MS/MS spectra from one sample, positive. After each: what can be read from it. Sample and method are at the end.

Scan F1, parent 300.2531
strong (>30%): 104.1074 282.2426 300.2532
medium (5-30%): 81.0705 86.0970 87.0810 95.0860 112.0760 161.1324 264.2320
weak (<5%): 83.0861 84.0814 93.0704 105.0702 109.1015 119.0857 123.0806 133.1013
C17H34NO3+; most likely C17H33NO3 as [M+H]+. No structure assigned. Confidence 0.93. RT = 8.3 min.
Peak formulas, by exact mass: 300.2532 C17H34NO3+ (precursor); 282.2426 C17H32NO2+; 264.2320 C17H30NO+; 161.1324 C12H17+; 119.0857 C9H11+; 112.0760 C6H10NO+; 104.1074 C5H14NO+; 95.0860 C7H11+; 87.0810 C5H11O+; 86.0970 C5H12N+; 81.0705 C6H9+

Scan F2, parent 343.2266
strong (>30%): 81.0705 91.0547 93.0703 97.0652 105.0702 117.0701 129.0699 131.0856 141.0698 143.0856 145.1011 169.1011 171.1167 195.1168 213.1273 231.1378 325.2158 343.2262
Composition C22H31O3+; not identified further. Confidence 1.00. RT = 8.4 min.
Peak formulas, by exact mass: 343.2262 C22H31O3+ (precursor); 325.2158 C22H29O2+; 231.1378 C15H19O2+; 213.1273 C15H17O+; 195.1168 C15H15+; 171.1167 C13H15+; 169.1011 C13H13+; 143.0856 C11H11+; 141.0698 C11H9+; 129.0699 C10H9+; 117.0701 C9H9+; 105.0702 C8H9+; 97.0652 C6H9O+; 93.0703 C7H9+; 91.0547 C7H7+; 81.0705 C6H9+

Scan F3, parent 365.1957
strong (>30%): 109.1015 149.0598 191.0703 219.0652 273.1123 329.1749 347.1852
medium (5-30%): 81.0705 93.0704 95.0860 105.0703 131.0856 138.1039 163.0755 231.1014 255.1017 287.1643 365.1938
C20H29O6+; most likely C20H28O6 as [M+H]+. No structure assigned. Confidence 0.95. RT = 8.4 min.
Peak formulas, by exact mass: 365.1938 C20H29O6+ (precursor); 347.1852 C20H27O5+; 329.1749 C20H25O4+; 287.1643 C18H23O3+; 231.1014 C14H15O3+; 219.0652 C12H11O4+; 191.0703 C11H11O3+; 163.0755 C10H11O2+; 149.0598 C9H9O2+; 109.1015 C8H13+; 105.0703 C8H9+; 95.0860 C7H11+; 93.0704 C7H9+; 81.0705 C6H9+

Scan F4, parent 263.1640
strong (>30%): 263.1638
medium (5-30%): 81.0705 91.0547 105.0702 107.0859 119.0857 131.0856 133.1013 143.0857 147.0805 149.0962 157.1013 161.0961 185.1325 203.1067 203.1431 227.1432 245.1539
Composition C16H23O3+; not identified further. Confidence 1.00. RT = 8.4 min.
Peak formulas, by exact mass: 263.1638 C16H23O3+ (precursor); 245.1539 C16H21O2+; 227.1432 C16H19O+; 203.1431 C14H19O+; 203.1067 C13H15O2+; 185.1325 C14H17+; 161.0961 C11H13O+; 157.1013 C12H13+; 149.0962 C10H13O+; 147.0805 C10H11O+; 143.0857 C11H11+; 119.0857 C9H11+; 107.0859 C8H11+; 105.0702 C8H9+; 91.0547 C7H7+; 81.0705 C6H9+

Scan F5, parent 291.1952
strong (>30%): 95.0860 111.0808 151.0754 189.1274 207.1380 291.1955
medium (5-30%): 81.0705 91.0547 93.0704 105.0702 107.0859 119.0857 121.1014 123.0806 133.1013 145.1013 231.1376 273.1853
Composition C18H27O3+; not identified further. Confidence 0.99. RT = 8.4 min.
Peak formulas, by exact mass: 291.1955 C18H27O3+ (precursor); 273.1853 C18H25O2+; 231.1376 C15H19O2+; 207.1380 C13H19O2+; 189.1274 C13H17O+; 151.0754 C9H11O2+; 119.0857 C9H11+; 111.0808 C7H11O+; 107.0859 C8H11+; 105.0702 C8H9+; 95.0860 C7H11+; 93.0704 C7H9+; 91.0547 C7H7+; 81.0705 C6H9+

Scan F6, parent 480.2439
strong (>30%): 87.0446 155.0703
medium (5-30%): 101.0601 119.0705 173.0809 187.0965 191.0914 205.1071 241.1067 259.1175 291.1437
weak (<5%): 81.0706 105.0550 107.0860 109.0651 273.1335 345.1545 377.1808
C21H38NO11+; most likely C21H34O11 as [M+NH4]+. No structure assigned. Likely class: Carboxylic acids and derivatives. Confidence 0.99. RT = 8.4 min.
Peak formulas, by exact mass: 377.1808 C17H29O9+; 345.1545 C16H25O8+; 291.1437 C13H23O7+; 259.1175 C12H19O6+; 241.1067 C12H17O5+; 205.1071 C9H17O5+; 191.0914 C8H15O5+; 187.0965 C9H15O4+; 173.0809 C8H13O4+; 155.0703 C8H11O3+; 119.0705 C5H11O3+; 105.0550 C4H9O3+; 101.0601 C5H9O2+; 87.0446 C4H7O2+
Possible structures for C21H34O11 [M+NH4]+ (probability): COC(=O)CC(C)OC(=O)CC(C)OC(=O)CC(C)OC(=O)CC(C)OC(=O)CC(C)O (in silico) 0.18; none of these 0.82

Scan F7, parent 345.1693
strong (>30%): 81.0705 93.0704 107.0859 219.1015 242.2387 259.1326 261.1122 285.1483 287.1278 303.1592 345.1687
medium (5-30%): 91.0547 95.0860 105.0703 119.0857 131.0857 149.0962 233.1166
Composition C20H25O5+; not identified further. Confidence 1.00. RT = 8.4 min.
Peak formulas, by exact mass: 345.1687 C20H25O5+ (precursor); 303.1592 C18H23O4+; 287.1278 C17H19O4+; 285.1483 C18H21O3+; 261.1122 C15H17O4+; 259.1326 C16H19O3+; 233.1166 C14H17O3+; 219.1015 C13H15O3+; 149.0962 C10H13O+; 119.0857 C9H11+; 107.0859 C8H11+; 105.0703 C8H9+; 95.0860 C7H11+; 93.0704 C7H9+; 91.0547 C7H7+; 81.0705 C6H9+

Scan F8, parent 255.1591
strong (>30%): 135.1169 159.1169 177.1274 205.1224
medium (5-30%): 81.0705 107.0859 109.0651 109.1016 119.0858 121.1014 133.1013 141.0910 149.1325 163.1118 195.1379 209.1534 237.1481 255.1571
C14H23O4+; most likely C14H22O4 as [M+H]+. No structure assigned. Confidence 0.87. RT = 8.5 min.
Peak formulas, by exact mass: 255.1571 C14H23O4+ (precursor); 237.1481 C14H21O3+; 209.1534 C13H21O2+; 205.1224 C13H17O2+; 195.1379 C12H19O2+; 177.1274 C12H17O+; 163.1118 C11H15O+; 159.1169 C12H15+; 149.1325 C11H17+; 141.0910 C8H13O2+; 135.1169 C10H15+; 119.0858 C9H11+; 109.1016 C8H13+; 109.0651 C7H9O+; 107.0859 C8H11+; 81.0705 C6H9+

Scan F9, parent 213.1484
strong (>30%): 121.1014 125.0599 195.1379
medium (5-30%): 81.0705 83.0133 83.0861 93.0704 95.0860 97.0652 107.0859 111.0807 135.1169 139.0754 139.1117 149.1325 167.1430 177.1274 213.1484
C12H21O3+; most likely C12H20O3 as [M+H]+. No structure assigned. Confidence 0.95. RT = 8.5 min.
Peak formulas, by exact mass: 213.1484 C12H21O3+ (precursor); 195.1379 C12H19O2+; 177.1274 C12H17O+; 167.1430 C11H19O+; 149.1325 C11H17+; 139.1117 C9H15O+; 139.0754 C8H11O2+; 135.1169 C10H15+; 125.0599 C7H9O2+; 111.0807 C7H11O+; 107.0859 C8H11+; 97.0652 C6H9O+; 95.0860 C7H11+; 93.0704 C7H9+; 83.0861 C6H11+; 83.0133 C4H3O2+; 81.0705 C6H9+

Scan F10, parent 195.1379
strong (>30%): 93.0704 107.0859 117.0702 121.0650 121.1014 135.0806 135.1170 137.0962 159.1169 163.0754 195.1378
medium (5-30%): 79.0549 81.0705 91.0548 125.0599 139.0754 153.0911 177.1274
Composition C12H19O2+; not identified further. Confidence 1.00. RT = 8.5 min.
Peak formulas, by exact mass: 195.1378 C12H19O2+ (precursor); 177.1274 C12H17O+; 159.1169 C12H15+; 153.0911 C9H13O2+; 139.0754 C8H11O2+; 137.0962 C9H13O+; 135.1170 C10H15+; 125.0599 C7H9O2+; 121.0650 C8H9O+; 117.0702 C9H9+; 107.0859 C8H11+; 93.0704 C7H9+; 91.0548 C7H7+; 81.0705 C6H9+; 79.0549 C6H7+

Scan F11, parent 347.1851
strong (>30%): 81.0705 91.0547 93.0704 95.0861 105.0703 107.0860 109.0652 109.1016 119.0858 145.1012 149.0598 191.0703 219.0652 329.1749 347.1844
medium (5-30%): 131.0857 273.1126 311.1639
Composition C20H27O5+; not identified further. Confidence 0.99. RT = 8.6 min.
Peak formulas, by exact mass: 347.1844 C20H27O5+ (precursor); 329.1749 C20H25O4+; 311.1639 C20H23O3+; 273.1126 C16H17O4+; 219.0652 C12H11O4+; 191.0703 C11H11O3+; 149.0598 C9H9O2+; 119.0858 C9H11+; 109.1016 C8H13+; 109.0652 C7H9O+; 107.0860 C8H11+; 105.0703 C8H9+; 95.0861 C7H11+; 93.0704 C7H9+; 91.0547 C7H7+; 81.0705 C6H9+

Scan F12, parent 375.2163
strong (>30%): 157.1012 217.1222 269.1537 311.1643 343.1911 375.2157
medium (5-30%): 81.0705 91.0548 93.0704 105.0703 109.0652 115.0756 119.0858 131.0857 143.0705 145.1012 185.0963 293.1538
Composition C22H31O5+; not identified further. Confidence 0.99. RT = 8.6 min.
Peak formulas, by exact mass: 375.2157 C22H31O5+ (precursor); 343.1911 C21H27O4+; 311.1643 C20H23O3+; 293.1538 C20H21O2+; 269.1537 C18H21O2+; 217.1222 C14H17O2+; 185.0963 C13H13O+; 157.1012 C12H13+; 143.0705 C7H11O3+; 119.0858 C9H11+; 115.0756 C6H11O2+; 109.0652 C7H9O+; 105.0703 C8H9+; 93.0704 C7H9+; 91.0548 C7H7+; 81.0705 C6H9+

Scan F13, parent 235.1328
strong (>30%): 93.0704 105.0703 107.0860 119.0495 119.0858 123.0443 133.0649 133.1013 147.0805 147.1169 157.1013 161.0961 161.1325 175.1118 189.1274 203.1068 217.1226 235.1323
Composition C14H19O3+; not identified further. Confidence 1.00. RT = 8.6 min.
Peak formulas, by exact mass: 235.1323 C14H19O3+ (precursor); 217.1226 C14H17O2+; 203.1068 C13H15O2+; 189.1274 C13H17O+; 175.1118 C12H15O+; 161.1325 C12H17+; 161.0961 C11H13O+; 157.1013 C12H13+; 147.1169 C11H15+; 147.0805 C10H11O+; 133.0649 C9H9O+; 123.0443 C7H7O2+; 119.0858 C9H11+; 119.0495 C8H7O+; 107.0860 C8H11+; 105.0703 C8H9+; 93.0704 C7H9+

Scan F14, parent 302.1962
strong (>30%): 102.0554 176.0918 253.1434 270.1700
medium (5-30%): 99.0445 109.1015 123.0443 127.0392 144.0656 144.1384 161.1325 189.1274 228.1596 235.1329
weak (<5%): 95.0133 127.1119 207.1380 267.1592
C15H28NO5+; most likely C15H27NO5 as [M+H]+. No structure assigned. Confidence 0.93. RT = 8.6 min.
Peak formulas, by exact mass: 270.1700 C14H24NO4+; 267.1592 C15H23O4+; 253.1434 C14H21O4+; 235.1329 C14H19O3+; 228.1596 C12H22NO3+; 189.1274 C13H17O+; 176.0918 C7H14NO4+; 161.1325 C12H17+; 144.1384 C8H18NO+; 144.0656 C6H10NO3+; 127.1119 C8H15O+; 127.0392 C6H7O3+; 123.0443 C7H7O2+; 109.1015 C8H13+; 102.0554 C4H8NO2+; 99.0445 C5H7O2+; 95.0133 C5H3O2+

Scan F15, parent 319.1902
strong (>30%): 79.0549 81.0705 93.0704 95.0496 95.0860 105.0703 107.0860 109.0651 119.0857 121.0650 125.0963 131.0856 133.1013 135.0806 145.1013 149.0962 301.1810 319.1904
Composition C19H27O4+; not identified further. Confidence 1.00. RT = 8.7 min.
Peak formulas, by exact mass: 319.1904 C19H27O4+ (precursor); 301.1810 C19H25O3+; 149.0962 C10H13O+; 125.0963 C8H13O+; 121.0650 C8H9O+; 119.0857 C9H11+; 109.0651 C7H9O+; 107.0860 C8H11+; 105.0703 C8H9+; 95.0860 C7H11+; 95.0496 C6H7O+; 93.0704 C7H9+; 81.0705 C6H9+; 79.0549 C6H7+

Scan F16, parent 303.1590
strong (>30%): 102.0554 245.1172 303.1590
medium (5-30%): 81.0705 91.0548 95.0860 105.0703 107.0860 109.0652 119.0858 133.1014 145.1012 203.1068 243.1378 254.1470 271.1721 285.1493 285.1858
Composition C18H23O4+; not identified further. Confidence 1.00. RT = 8.7 min.
Peak formulas, by exact mass: 303.1590 C18H23O4+ (precursor); 285.1493 C18H21O3+; 245.1172 C15H17O3+; 243.1378 C16H19O2+; 203.1068 C13H15O2+; 119.0858 C9H11+; 109.0652 C7H9O+; 107.0860 C8H11+; 105.0703 C8H9+; 95.0860 C7H11+; 91.0548 C7H7+; 81.0705 C6H9+

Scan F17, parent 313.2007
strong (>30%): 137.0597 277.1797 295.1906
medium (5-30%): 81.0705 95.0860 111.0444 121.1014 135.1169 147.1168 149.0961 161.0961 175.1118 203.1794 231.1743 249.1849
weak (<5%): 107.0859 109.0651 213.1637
Composition C17H29O5+; not identified further. Confidence 0.99. RT = 8.8 min.
Peak formulas, by exact mass: 295.1906 C17H27O4+; 277.1797 C17H25O3+; 249.1849 C16H25O2+; 231.1743 C16H23O+; 213.1637 C16H21+; 203.1794 C15H23+; 161.0961 C11H13O+; 149.0961 C10H13O+; 147.1168 C11H15+; 137.0597 C8H9O2+; 135.1169 C10H15+; 111.0444 C6H7O2+; 109.0651 C7H9O+; 107.0859 C8H11+; 95.0860 C7H11+; 81.0705 C6H9+

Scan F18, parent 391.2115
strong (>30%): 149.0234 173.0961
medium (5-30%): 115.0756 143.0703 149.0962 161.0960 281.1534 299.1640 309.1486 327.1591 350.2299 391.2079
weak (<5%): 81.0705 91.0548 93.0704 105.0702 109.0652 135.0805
C22H31O6+; most likely C22H30O6 as [M+H]+. No structure assigned. Confidence 0.95. RT = 8.8 min.
Peak formulas, by exact mass: 391.2079 C22H31O6+ (precursor); 327.1591 C20H23O4+; 309.1486 C20H21O3+; 299.1640 C19H23O3+; 281.1534 C19H21O2+; 173.0961 C12H13O+; 161.0960 C11H13O+; 149.0962 C10H13O+; 149.0234 C8H5O3+; 143.0703 C7H11O3+; 115.0756 C6H11O2+; 109.0652 C7H9O+; 105.0702 C8H9+; 93.0704 C7H9+; 91.0548 C7H7+; 81.0705 C6H9+

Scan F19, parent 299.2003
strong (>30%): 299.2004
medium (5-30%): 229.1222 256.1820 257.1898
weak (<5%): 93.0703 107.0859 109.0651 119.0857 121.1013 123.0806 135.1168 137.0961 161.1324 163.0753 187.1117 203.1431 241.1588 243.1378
Composition C20H27O2+; not identified further. Confidence 1.00. RT = 8.8 min.
Peak formulas, by exact mass: 299.2004 C20H27O2+ (precursor); 257.1898 C18H25O+; 256.1820 C18H24O+•; 243.1378 C16H19O2+; 241.1588 C17H21O+; 229.1222 C15H17O2+; 203.1431 C14H19O+; 187.1117 C13H15O+; 163.0753 C10H11O2+; 161.1324 C12H17+; 137.0961 C9H13O+; 135.1168 C10H15+; 119.0857 C9H11+; 109.0651 C7H9O+; 107.0859 C8H11+; 93.0703 C7H9+

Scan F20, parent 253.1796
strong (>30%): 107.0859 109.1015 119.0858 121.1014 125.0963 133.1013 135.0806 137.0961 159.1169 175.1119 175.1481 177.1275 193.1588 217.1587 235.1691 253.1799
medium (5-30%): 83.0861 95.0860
Composition C15H25O3+; not identified further. Confidence 1.00. RT = 8.8 min.
Peak formulas, by exact mass: 253.1799 C15H25O3+ (precursor); 235.1691 C15H23O2+; 217.1587 C15H21O+; 193.1588 C13H21O+; 177.1275 C12H17O+; 175.1481 C13H19+; 175.1119 C12H15O+; 159.1169 C12H15+; 137.0961 C9H13O+; 125.0963 C8H13O+; 119.0858 C9H11+; 109.1015 C8H13+; 107.0859 C8H11+; 95.0860 C7H11+; 83.0861 C6H11+

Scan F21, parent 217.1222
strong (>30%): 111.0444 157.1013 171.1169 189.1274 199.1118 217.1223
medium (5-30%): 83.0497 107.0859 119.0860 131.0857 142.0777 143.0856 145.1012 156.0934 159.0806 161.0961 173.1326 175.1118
Composition C14H17O2+; not identified further. Confidence 1.00. RT = 8.8 min.
Peak formulas, by exact mass: 217.1223 C14H17O2+ (precursor); 199.1118 C14H15O+; 189.1274 C13H17O+; 175.1118 C12H15O+; 173.1326 C13H17+; 171.1169 C13H15+; 161.0961 C11H13O+; 159.0806 C11H11O+; 157.1013 C12H13+; 156.0934 C12H12+•; 143.0856 C11H11+; 142.0777 C11H10+•; 119.0860 C9H11+; 111.0444 C6H7O2+; 107.0859 C8H11+; 83.0497 C5H7O+

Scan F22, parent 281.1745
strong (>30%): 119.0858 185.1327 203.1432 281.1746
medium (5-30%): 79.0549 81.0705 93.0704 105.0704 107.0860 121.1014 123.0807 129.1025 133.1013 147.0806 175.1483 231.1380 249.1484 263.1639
Best formula C16H24O4 as [M+H]+; not identified further. RT = 8.8 min.
Peak formulas, by exact mass: 281.1746 C16H25O4+ (precursor); 263.1639 C16H23O3+; 249.1484 C15H21O3+; 231.1380 C15H19O2+; 203.1432 C14H19O+; 185.1327 C14H17+; 175.1483 C13H19+; 147.0806 C10H11O+; 119.0858 C9H11+; 107.0860 C8H11+; 105.0704 C8H9+; 93.0704 C7H9+; 81.0705 C6H9+; 79.0549 C6H7+

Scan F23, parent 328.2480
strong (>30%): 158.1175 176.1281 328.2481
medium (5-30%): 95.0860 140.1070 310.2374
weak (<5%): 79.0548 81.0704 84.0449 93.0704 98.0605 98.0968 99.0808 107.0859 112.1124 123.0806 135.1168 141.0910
[M+H]+ of C18H33NO4; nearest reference C1CCCCC(C)OC(=O)CC(O)C(CC(C)C)NC(=O)CC1, or a close isomer. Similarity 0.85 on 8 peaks. RT = 8.8 min.
Peak formulas, by exact mass: 328.2481 C18H34NO4+ (precursor); 310.2374 C18H32NO3+; 176.1281 C8H18NO3+; 158.1175 C8H16NO2+; 140.1070 C8H14NO+; 135.1168 C10H15+; 112.1124 C7H14N+; 107.0859 C8H11+

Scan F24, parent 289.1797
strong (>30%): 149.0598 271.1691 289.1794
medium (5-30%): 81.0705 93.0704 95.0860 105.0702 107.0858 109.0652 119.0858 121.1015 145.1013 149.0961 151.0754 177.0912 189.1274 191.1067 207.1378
C18H25O3+; most likely C18H24O3 as [M+H]+. No structure assigned. Confidence 0.86. RT = 8.9 min.
Peak formulas, by exact mass: 289.1794 C18H25O3+ (precursor); 271.1691 C18H23O2+; 207.1378 C13H19O2+; 191.1067 C12H15O2+; 189.1274 C13H17O+; 177.0912 C11H13O2+; 151.0754 C9H11O2+; 149.0961 C10H13O+; 149.0598 C9H9O2+; 119.0858 C9H11+; 109.0652 C7H9O+; 107.0858 C8H11+; 105.0702 C8H9+; 95.0860 C7H11+; 93.0704 C7H9+; 81.0705 C6H9+

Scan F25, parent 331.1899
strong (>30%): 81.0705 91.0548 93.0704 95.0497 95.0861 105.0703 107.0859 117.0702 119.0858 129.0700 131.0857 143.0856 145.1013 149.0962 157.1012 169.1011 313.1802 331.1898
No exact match. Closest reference: 4-Androsten-11beta-ol-3,17-dione, CC12CC(O)C3C(CCC4=CC(=O)CCC43C)C1CCC2=O ([M+H]+ 303.1955), shifted by +27.9949 (+CO). 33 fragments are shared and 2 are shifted. So [M+H]+ of C20H26O4. The scaffold is a hypothesis. RT = 8.9 min.
Peak formulas, by exact mass: 331.1898 C20H27O4+ (precursor); 169.1011 C13H13+; 157.1012 C12H13+; 149.0962 C10H13O+; 143.0856 C11H11+; 129.0700 C10H9+; 119.0858 C9H11+; 117.0702 C9H9+; 107.0859 C8H11+; 105.0703 C8H9+; 95.0861 C7H11+; 95.0497 C6H7O+; 93.0704 C7H9+; 91.0548 C7H7+; 81.0705 C6H9+

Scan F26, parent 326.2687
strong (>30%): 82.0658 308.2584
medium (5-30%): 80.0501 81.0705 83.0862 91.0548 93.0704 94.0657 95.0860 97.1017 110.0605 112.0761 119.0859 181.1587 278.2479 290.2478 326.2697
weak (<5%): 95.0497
Composition C19H36NO3+; not identified further. Confidence 0.99. RT = 8.9 min.
Peak formulas, by exact mass: 326.2697 C19H36NO3+ (precursor); 308.2584 C19H34NO2+; 290.2478 C19H32NO+; 278.2479 C18H32NO+; 181.1587 C12H21O+; 119.0859 C9H11+; 112.0761 C6H10NO+; 110.0605 C6H8NO+; 97.1017 C7H13+; 95.0860 C7H11+; 95.0497 C6H7O+; 94.0657 C6H8N+; 93.0704 C7H9+; 91.0548 C7H7+; 83.0862 C6H11+; 82.0658 C5H8N+; 81.0705 C6H9+; 80.0501 C5H6N+

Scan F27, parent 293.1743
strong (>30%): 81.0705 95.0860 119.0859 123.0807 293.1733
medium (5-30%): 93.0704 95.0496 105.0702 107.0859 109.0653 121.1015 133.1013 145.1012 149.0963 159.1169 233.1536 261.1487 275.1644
Composition C17H25O4+; not identified further. Confidence 0.99. RT = 9.0 min.
Peak formulas, by exact mass: 293.1733 C17H25O4+ (precursor); 275.1644 C17H23O3+; 261.1487 C16H21O3+; 233.1536 C15H21O2+; 159.1169 C12H15+; 149.0963 C10H13O+; 119.0859 C9H11+; 109.0653 C7H9O+; 107.0859 C8H11+; 105.0702 C8H9+; 95.0860 C7H11+; 95.0496 C6H7O+; 93.0704 C7H9+; 81.0705 C6H9+

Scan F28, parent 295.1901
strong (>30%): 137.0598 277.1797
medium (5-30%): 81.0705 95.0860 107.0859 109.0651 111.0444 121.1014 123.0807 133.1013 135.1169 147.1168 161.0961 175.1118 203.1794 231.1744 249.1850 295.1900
C17H27O4+; most likely C17H26O4 as [M+H]+. No structure assigned. Confidence 0.84. RT = 9.0 min.
Peak formulas, by exact mass: 295.1900 C17H27O4+ (precursor); 277.1797 C17H25O3+; 249.1850 C16H25O2+; 231.1744 C16H23O+; 203.1794 C15H23+; 175.1118 C12H15O+; 161.0961 C11H13O+; 147.1168 C11H15+; 137.0598 C8H9O2+; 135.1169 C10H15+; 111.0444 C6H7O2+; 109.0651 C7H9O+; 107.0859 C8H11+; 95.0860 C7H11+; 81.0705 C6H9+

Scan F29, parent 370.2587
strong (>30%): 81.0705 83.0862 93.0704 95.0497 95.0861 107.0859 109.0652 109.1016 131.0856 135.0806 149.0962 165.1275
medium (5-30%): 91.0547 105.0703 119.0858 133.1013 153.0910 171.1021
C20H36NO5+; most likely C20H32O5 as [M+NH4]+. No structure assigned. Confidence 0.94. RT = 9.0 min.
Peak formulas, by exact mass: 171.1021 C9H15O3+; 165.1275 C11H17O+; 153.0910 C9H13O2+; 149.0962 C10H13O+; 119.0858 C9H11+; 109.1016 C8H13+; 109.0652 C7H9O+; 107.0859 C8H11+; 105.0703 C8H9+; 95.0861 C7H11+; 95.0497 C6H7O+; 93.0704 C7H9+; 91.0547 C7H7+; 83.0862 C6H11+; 81.0705 C6H9+

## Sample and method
Source given for the study: environmental samples
Acquired on: Q Exactive
Extract: PPL solid-phase extraction
Method: positive mode
Material: seawater dissolved organic matter
Title: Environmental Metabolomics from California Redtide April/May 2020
